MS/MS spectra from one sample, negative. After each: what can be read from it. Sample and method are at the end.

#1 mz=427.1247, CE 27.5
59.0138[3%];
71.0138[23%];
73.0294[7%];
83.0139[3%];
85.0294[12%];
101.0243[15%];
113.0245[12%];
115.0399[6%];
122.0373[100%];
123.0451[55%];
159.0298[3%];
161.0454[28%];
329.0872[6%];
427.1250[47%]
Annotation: C19H23O11-; most likely C19H24O11 as [M-H]-. No structure assigned.
Assigned peaks: m/z 71.0138 C3H3O2- | m/z 73.0294 C3H5O2- | m/z 85.0294 C4H5O2- | m/z 101.0243 C4H5O3- | m/z 113.0245 C5H5O3- | m/z 115.0399 C5H7O3- | m/z 122.0373 C7H6O2-• | m/z 123.0451 C7H7O2- | m/z 161.0454 C6H9O5- | m/z 329.0872 C14H17O9- (C5H6O2 lost) | m/z 427.1250 C19H23O11- (precursor)

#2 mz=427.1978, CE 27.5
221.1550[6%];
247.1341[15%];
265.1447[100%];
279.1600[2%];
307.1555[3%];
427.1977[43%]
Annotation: C21H31O9-; most likely C21H32O9 as [M-H]-. No structure assigned. Class: Prenol lipids.
Assigned peaks: m/z 221.1550 C14H21O2- | m/z 247.1341 C15H19O3- | m/z 265.1447 C15H21O4- | m/z 427.1977 C21H31O9- (precursor)

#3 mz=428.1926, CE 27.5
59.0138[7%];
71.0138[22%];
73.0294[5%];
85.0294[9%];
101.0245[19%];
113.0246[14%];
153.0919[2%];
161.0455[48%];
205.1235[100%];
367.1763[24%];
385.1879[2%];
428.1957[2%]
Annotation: Tentative composition C20H30NO9-.
Assigned peaks: m/z 59.0138 C2H3O2- | m/z 71.0138 C3H3O2- | m/z 73.0294 C3H5O2- | m/z 85.0294 C4H5O2- | m/z 101.0245 C4H5O3- | m/z 113.0246 C5H5O3- | m/z 161.0455 C6H9O5- | m/z 205.1235 C13H17O2- | m/z 367.1763 C19H27O7- (CH3NO2 lost) | m/z 428.1957 C20H30NO9- (precursor)

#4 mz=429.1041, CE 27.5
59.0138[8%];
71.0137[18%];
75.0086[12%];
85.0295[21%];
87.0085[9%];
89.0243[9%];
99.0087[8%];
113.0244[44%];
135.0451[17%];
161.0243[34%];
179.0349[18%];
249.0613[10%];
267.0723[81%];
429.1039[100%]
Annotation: The ion is C18H21O12-. Class: Organooxygen compounds.
Assigned peaks: m/z 59.0138 C2H3O2- | m/z 71.0137 C3H3O2- | m/z 75.0086 C2H3O3- | m/z 85.0295 C4H5O2- | m/z 87.0085 C3H3O3- | m/z 89.0243 C3H5O3- | m/z 99.0087 C4H3O3- | m/z 113.0244 C5H5O3- | m/z 135.0451 C8H7O2- | m/z 161.0243 C9H5O3- | m/z 179.0349 C9H7O4- | m/z 249.0613 C9H13O8- | m/z 267.0723 C9H15O9- | m/z 429.1039 C18H21O12- (precursor)

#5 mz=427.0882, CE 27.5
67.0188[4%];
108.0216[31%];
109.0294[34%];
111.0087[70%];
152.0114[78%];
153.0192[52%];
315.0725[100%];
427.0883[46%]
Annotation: Tentative composition C18H19O12-.
Assigned peaks: m/z 108.0216 C6H4O2-• | m/z 109.0294 C6H5O2- | m/z 111.0087 C5H3O3- | m/z 152.0114 C7H4O4-• | m/z 153.0192 C7H5O4- | m/z 315.0725 C13H15O9- | m/z 427.0883 C18H19O12- (precursor)

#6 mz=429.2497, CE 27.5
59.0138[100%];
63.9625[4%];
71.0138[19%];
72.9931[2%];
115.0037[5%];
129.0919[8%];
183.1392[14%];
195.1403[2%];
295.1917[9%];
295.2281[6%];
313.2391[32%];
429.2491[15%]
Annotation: C22H37O8-; most likely C22H38O8 as [M-H]-. No structure assigned.
Assigned peaks: m/z 59.0138 C2H3O2- | m/z 71.0138 C3H3O2- | m/z 115.0037 C4H3O4- | m/z 129.0919 C7H13O2- | m/z 183.1392 C11H19O2- | m/z 295.1917 C17H27O4- | m/z 295.2281 C18H31O3- | m/z 313.2391 C18H33O4- | m/z 429.2491 C22H37O8- (precursor)

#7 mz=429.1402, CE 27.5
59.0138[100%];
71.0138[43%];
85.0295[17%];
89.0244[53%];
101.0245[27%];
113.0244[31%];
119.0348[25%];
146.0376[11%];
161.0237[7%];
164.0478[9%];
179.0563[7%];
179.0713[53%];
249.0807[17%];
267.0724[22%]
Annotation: C19H25O11-; most likely C19H26O11 as [M-H]-. No structure assigned.
Assigned peaks: m/z 59.0138 C2H3O2- | m/z 71.0138 C3H3O2- | m/z 85.0295 C4H5O2- | m/z 89.0244 C3H5O3- | m/z 101.0245 C4H5O3- | m/z 113.0244 C5H5O3- | m/z 119.0348 C4H7O4- | m/z 146.0376 C9H6O2-• | m/z 161.0237 C9H5O3- | m/z 179.0563 C6H11O6- | m/z 179.0713 C10H11O3- | m/z 267.0724 C9H15O9-

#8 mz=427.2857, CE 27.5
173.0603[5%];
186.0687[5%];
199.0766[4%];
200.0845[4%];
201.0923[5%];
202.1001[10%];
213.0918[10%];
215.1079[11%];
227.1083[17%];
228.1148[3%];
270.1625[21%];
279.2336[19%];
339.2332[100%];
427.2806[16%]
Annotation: C27H39O4-; most likely C27H40O4 as [M-H]-. No structure assigned. Class: Prenol lipids.
Assigned peaks: m/z 173.0603 C11H9O2- | m/z 201.0923 C13H13O2- | m/z 202.1001 C13H14O2-• | m/z 213.0918 C14H13O2- | m/z 215.1079 C14H15O2- | m/z 227.1083 C15H15O2- | m/z 270.1625 C18H22O2-• | m/z 279.2336 C18H31O2- | m/z 339.2332 C23H31O2- (C4H8O2 lost) | m/z 427.2806 C27H39O4- (precursor)

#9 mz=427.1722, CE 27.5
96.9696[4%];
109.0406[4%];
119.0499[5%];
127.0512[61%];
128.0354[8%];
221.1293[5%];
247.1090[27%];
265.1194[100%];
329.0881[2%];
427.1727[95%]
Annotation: C19H27N2O9-; most likely C19H28N2O9 as [M-H]-. No structure assigned.
Assigned peaks: m/z 119.0499 C8H7O- | m/z 127.0512 C5H7N2O2- | m/z 128.0354 C5H6NO3- | m/z 221.1293 C12H17N2O2- | m/z 247.1090 C13H15N2O3- | m/z 265.1194 C13H17N2O4- | m/z 427.1727 C19H27N2O9- (precursor)

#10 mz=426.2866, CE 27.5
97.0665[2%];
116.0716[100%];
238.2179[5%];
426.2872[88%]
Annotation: Tentative composition C23H40NO6-.
Assigned peaks: m/z 116.0716 C5H10NO2- | m/z 238.2179 C15H28NO- | m/z 426.2872 C23H40NO6- (precursor)

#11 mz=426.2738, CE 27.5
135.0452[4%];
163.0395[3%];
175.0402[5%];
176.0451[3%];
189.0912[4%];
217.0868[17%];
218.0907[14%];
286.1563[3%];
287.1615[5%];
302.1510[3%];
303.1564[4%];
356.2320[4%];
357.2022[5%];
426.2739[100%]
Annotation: No confident match or formula.

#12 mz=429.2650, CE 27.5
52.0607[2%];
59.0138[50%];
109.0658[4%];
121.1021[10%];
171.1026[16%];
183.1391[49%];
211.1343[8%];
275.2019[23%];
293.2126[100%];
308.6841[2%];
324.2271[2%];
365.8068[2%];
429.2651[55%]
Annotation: Tentative composition C26H37O5-.
Assigned peaks: m/z 59.0138 C2H3O2- | m/z 109.0658 C7H9O- | m/z 121.1021 C9H13- | m/z 171.1026 C9H15O3- | m/z 183.1391 C11H19O2- | m/z 211.1343 C12H19O3- | m/z 275.2019 C18H27O2- | m/z 293.2126 C18H29O3- | m/z 429.2651 C26H37O5- (precursor)

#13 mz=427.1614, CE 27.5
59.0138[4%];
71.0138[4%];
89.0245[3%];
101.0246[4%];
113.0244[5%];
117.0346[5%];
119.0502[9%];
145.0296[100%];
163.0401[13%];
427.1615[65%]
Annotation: C20H27O10-; most likely C20H28O10 as [M-H]-. No structure assigned.
Assigned peaks: m/z 59.0138 C2H3O2- | m/z 71.0138 C3H3O2- | m/z 113.0244 C5H5O3- | m/z 117.0346 C8H5O- | m/z 119.0502 C8H7O- | m/z 145.0296 C9H5O2- | m/z 163.0401 C9H7O3- | m/z 427.1615 C20H27O10- (precursor)

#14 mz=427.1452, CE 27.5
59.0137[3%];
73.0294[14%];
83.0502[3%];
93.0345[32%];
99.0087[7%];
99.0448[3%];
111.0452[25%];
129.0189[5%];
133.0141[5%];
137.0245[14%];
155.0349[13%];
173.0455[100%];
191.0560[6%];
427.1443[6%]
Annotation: Tentative composition C16H27O13-.
Assigned peaks: m/z 73.0294 C3H5O2- | m/z 93.0345 C6H5O- | m/z 99.0087 C4H3O3- | m/z 111.0452 C6H7O2- | m/z 129.0189 C5H5O4- | m/z 133.0141 C4H5O5- | m/z 137.0245 C7H5O3- | m/z 155.0349 C7H7O4- | m/z 173.0455 C7H9O5- | m/z 191.0560 C7H11O6- | m/z 427.1443 C16H27O13- (precursor)

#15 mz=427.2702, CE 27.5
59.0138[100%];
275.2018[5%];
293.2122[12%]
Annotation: The ion is C23H39O7-.
Assigned peaks: m/z 59.0138 C2H3O2- | m/z 275.2018 C18H27O2- | m/z 293.2122 C18H29O3-

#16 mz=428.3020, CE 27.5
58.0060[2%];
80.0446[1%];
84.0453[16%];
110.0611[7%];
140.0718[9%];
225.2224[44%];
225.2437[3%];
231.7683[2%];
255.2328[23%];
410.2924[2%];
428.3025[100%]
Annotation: Tentative composition C23H42NO6-.
Assigned peaks: m/z 84.0453 C4H6NO- | m/z 110.0611 C6H8NO- | m/z 140.0718 C7H10NO2- | m/z 225.2224 C15H29O- | m/z 255.2328 C16H31O2- | m/z 410.2924 C23H40NO5- (H2O lost) | m/z 428.3025 C23H42NO6- (precursor)

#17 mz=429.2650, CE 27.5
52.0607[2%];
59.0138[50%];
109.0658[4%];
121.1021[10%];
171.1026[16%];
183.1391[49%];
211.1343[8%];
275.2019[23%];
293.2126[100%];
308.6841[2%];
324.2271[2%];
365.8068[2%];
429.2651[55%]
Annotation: Tentative composition C26H37O5-.
Assigned peaks: m/z 59.0138 C2H3O2- | m/z 109.0658 C7H9O- | m/z 121.1021 C9H13- | m/z 171.1026 C9H15O3- | m/z 183.1391 C11H19O2- | m/z 211.1343 C12H19O3- | m/z 275.2019 C18H27O2- | m/z 293.2126 C18H29O3- | m/z 429.2651 C26H37O5- (precursor)

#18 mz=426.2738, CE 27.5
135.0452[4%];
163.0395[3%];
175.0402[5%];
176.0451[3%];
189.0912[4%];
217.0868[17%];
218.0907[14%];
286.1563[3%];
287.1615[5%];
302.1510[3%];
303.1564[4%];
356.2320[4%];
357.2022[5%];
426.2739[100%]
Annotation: Unassigned.

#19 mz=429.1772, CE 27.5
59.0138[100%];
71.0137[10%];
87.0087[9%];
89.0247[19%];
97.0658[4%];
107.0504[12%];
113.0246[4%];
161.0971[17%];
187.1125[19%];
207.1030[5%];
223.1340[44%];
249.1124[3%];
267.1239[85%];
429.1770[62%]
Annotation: C20H29O10-; most likely C20H30O10 as [M-H]-. No structure assigned.
Assigned peaks: m/z 59.0138 C2H3O2- | m/z 71.0137 C3H3O2- | m/z 87.0087 C3H3O3- | m/z 89.0247 C3H5O3- | m/z 97.0658 C6H9O- | m/z 107.0504 C7H7O- | m/z 113.0246 C5H5O3- | m/z 161.0971 C11H13O- | m/z 187.1125 C13H15O- | m/z 207.1030 C12H15O3- | m/z 223.1340 C13H19O3- | m/z 267.1239 C14H19O5- | m/z 429.1770 C20H29O10- (precursor)

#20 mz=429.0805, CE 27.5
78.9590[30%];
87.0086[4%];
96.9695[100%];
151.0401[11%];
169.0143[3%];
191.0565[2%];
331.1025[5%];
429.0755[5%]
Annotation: The ion is best explained as C14H22O13P-.
Assigned peaks: m/z 78.9590 O3P- | m/z 87.0086 C3H3O3- | m/z 96.9695 H2O4P- | m/z 151.0401 C8H7O3- | m/z 331.1025 C14H19O9- (H3PO4 lost)

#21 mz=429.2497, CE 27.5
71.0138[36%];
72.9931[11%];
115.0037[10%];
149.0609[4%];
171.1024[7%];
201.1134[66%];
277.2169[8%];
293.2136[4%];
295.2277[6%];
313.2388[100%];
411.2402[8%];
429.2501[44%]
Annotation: C22H37O8-; most likely C22H38O8 as [M-H]-. No structure assigned.
Assigned peaks: m/z 71.0138 C3H3O2- | m/z 72.9931 C2HO3- | m/z 115.0037 C4H3O4- | m/z 149.0609 C9H9O2- | m/z 171.1024 C9H15O3- | m/z 201.1134 C10H17O4- | m/z 277.2169 C18H29O2- | m/z 295.2277 C18H31O3- | m/z 313.2388 C18H33O4- | m/z 411.2402 C22H35O7- (H2O lost) | m/z 429.2501 C22H37O8- (precursor)

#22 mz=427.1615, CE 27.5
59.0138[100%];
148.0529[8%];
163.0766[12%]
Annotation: The ion is C20H27O10-.
Assigned peaks: m/z 59.0138 C2H3O2- | m/z 163.0766 C10H11O2-

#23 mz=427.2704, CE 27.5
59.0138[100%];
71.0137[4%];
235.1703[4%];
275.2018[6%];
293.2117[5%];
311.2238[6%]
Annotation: The ion is C23H39O7-.
Assigned peaks: m/z 59.0138 C2H3O2- | m/z 235.1703 C15H23O2- | m/z 275.2018 C18H27O2- | m/z 293.2117 C18H29O3- | m/z 311.2238 C18H31O4-

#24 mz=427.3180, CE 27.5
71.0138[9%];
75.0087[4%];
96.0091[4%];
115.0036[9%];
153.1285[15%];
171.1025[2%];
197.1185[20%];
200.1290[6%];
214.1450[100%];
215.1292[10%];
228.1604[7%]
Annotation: Level 4: C23H43N2O5-.
Assigned peaks: m/z 71.0138 C3H3O2- | m/z 75.0087 C2H3O3- | m/z 96.0091 C4H2NO2- | m/z 115.0036 C4H3O4- | m/z 153.1285 C10H17O- | m/z 197.1185 C11H17O3- | m/z 200.1290 C10H18NO3- | m/z 214.1450 C11H20NO3- | m/z 215.1292 C11H19O4- | m/z 228.1604 C12H22NO3-

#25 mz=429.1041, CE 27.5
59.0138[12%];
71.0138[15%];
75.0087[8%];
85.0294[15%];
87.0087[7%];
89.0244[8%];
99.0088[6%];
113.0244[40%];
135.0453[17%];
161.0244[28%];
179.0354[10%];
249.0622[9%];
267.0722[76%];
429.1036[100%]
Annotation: The ion is C18H21O12-. Class: Organooxygen compounds.
Assigned peaks: m/z 59.0138 C2H3O2- | m/z 71.0138 C3H3O2- | m/z 75.0087 C2H3O3- | m/z 85.0294 C4H5O2- | m/z 87.0087 C3H3O3- | m/z 89.0244 C3H5O3- | m/z 99.0088 C4H3O3- | m/z 113.0244 C5H5O3- | m/z 135.0453 C8H7O2- | m/z 161.0244 C9H5O3- | m/z 179.0354 C9H7O4- | m/z 249.0622 C9H13O8- | m/z 267.0722 C9H15O9- | m/z 429.1036 C18H21O12- (precursor)

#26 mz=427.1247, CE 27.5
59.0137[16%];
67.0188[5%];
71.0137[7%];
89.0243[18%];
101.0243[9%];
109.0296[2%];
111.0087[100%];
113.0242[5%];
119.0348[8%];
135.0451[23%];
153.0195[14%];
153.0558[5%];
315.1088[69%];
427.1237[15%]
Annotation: The ion is C19H23O11-.
Assigned peaks: m/z 59.0137 C2H3O2- | m/z 67.0188 C4H3O- | m/z 71.0137 C3H3O2- | m/z 89.0243 C3H5O3- | m/z 101.0243 C4H5O3- | m/z 111.0087 C5H3O3- | m/z 113.0242 C5H5O3- | m/z 119.0348 C4H7O4- | m/z 135.0451 C8H7O2- | m/z 153.0195 C7H5O4- | m/z 153.0558 C8H9O3- | m/z 315.1088 C14H19O8- | m/z 427.1237 C19H23O11- (precursor)

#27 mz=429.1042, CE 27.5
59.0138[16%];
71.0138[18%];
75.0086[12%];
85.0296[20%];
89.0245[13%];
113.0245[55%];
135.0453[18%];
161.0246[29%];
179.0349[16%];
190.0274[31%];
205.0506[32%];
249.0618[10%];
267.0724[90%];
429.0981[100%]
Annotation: Not annotated.

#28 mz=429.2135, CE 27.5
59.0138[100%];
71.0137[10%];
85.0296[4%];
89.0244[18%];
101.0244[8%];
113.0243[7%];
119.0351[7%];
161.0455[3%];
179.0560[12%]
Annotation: The ion is C21H33O9-.
Assigned peaks: m/z 59.0138 C2H3O2- | m/z 71.0137 C3H3O2- | m/z 89.0244 C3H5O3- | m/z 101.0244 C4H5O3- | m/z 113.0243 C5H5O3- | m/z 119.0351 C4H7O4- | m/z 179.0560 C6H11O6-

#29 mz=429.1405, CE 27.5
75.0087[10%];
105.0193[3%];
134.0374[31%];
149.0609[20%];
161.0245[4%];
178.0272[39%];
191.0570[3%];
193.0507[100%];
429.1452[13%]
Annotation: C19H25O11-; most likely C19H26O11 as [M-H]-. No structure assigned.
Possible structures for C19H26O11 [M-H]- (probability): Regaloside F, COc1cc(C=CC(=O)OCC(O)COC2OC(CO)C(O)C(O)C2O)ccc1O, p=0.04 | COc1cc(C=CC(=O)O)ccc1OC(CO)COC1OC(CO)C(O)C(O)C1O (in silico), p=0.04 | COc1ccc(C=CC(=O)OCC(O)COC2OC(CO)C(O)C(O)C2O)cc1O (in silico), p=0.03 | other, p=0.89
Assigned peaks: m/z 75.0087 C2H3O3- | m/z 134.0374 C8H6O2-• | m/z 149.0609 C9H9O2- | m/z 178.0272 C9H6O4-• | m/z 193.0507 C10H9O4- | m/z 429.1452 C19H25O11- (precursor)

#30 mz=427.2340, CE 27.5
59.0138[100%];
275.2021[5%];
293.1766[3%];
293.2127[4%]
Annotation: The ion is C22H35O8-.
Assigned peaks: m/z 59.0138 C2H3O2- | m/z 275.2021 C18H27O2-

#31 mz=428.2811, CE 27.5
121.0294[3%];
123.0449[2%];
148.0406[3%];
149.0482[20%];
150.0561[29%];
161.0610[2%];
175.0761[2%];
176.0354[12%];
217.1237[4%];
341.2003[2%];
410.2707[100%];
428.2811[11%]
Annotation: C26H38NO4-; most likely C26H39NO4 as [M-H]-. No structure assigned.
Assigned peaks: m/z 149.0482 C8H7NO2-• | m/z 150.0561 C8H8NO2- | m/z 176.0354 C9H6NO3- | m/z 217.1237 C14H17O2- | m/z 410.2707 C26H36NO3- (H2O lost) | m/z 428.2811 C26H38NO4- (precursor)

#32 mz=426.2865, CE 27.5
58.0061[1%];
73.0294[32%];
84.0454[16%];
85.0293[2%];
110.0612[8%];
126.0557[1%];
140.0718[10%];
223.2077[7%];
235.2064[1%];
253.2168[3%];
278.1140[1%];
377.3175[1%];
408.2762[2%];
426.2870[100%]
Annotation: Formula only (level 4): C23H41NO6, [M-H]-.
Assigned peaks: m/z 73.0294 C3H5O2- | m/z 84.0454 C4H6NO- | m/z 85.0293 C4H5O2- | m/z 110.0612 C6H8NO- | m/z 140.0718 C7H10NO2- | m/z 223.2077 C15H27O- | m/z 235.2064 C16H27O- | m/z 253.2168 C16H29O2- | m/z 408.2762 C23H38NO5- (H2O lost) | m/z 426.2870 C23H40NO6- (precursor)

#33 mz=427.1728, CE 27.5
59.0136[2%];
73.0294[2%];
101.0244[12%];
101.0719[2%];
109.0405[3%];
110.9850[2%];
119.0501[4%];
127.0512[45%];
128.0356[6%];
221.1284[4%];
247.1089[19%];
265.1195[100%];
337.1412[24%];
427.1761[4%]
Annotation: C19H27N2O9-; most likely C19H28N2O9 as [M-H]-. No structure assigned.
Assigned peaks: m/z 101.0244 C4H5O3- | m/z 119.0501 C8H7O- | m/z 127.0512 C5H7N2O2- | m/z 128.0356 C5H6NO3- | m/z 247.1089 C13H15N2O3- | m/z 265.1195 C13H17N2O4- | m/z 337.1412 C16H21N2O6- (C3H6O3 lost) | m/z 427.1761 C19H27N2O9- (precursor)

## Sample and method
Study organism: Coptis chinensis
Mass spectrometer: Q Exactive
Data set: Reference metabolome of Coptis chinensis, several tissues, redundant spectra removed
